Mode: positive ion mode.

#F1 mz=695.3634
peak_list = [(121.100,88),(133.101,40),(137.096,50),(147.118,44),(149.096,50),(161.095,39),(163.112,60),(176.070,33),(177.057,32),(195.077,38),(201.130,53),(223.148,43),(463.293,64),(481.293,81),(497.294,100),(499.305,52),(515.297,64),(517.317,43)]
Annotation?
The ion is C36H55O13+. Retention time: 3.4 min.
Annotated peaks: m/z 121.100 C9H13+ | m/z 133.101 C10H13+ | m/z 137.096 C9H13O+ | m/z 147.118 C11H15+ | m/z 149.096 C10H13O+ | m/z 163.112 C11H15O+ | m/z 223.148 C17H19+ | m/z 481.293 C30H41O5+ | m/z 497.294 C23H45O11+ loss of C13H10O2 | m/z 499.305 C30H43O6+ loss of C6H12O7 | m/z 515.297 C30H43O7+ loss of C6H12O6 | m/z 517.317 C30H45O7+ loss of C6H10O6
Possible structures for C36H54O13 [M+H]+ (probability): cucurbitacin K 2-O-glucopyranoside, CC1(C)C(=O)C(OC2OC(CO)C(O)C(O)C2O)=CC2C1=CCC1C2(C)C(=O)CC2(C)C(C(C)(O)C(=O)CC(O)C(C)(C)O)C(O)CC12C (10%) | not listed (90%)

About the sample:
Source: Citrus sinensis
Instrument: maXis 4G
Study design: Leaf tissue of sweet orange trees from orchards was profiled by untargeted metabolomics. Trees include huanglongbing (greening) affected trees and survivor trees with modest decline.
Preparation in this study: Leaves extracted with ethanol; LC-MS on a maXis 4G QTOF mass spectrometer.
Material: leaf
Extract: ethanol
Method: maXis 4G LC-MS
Study: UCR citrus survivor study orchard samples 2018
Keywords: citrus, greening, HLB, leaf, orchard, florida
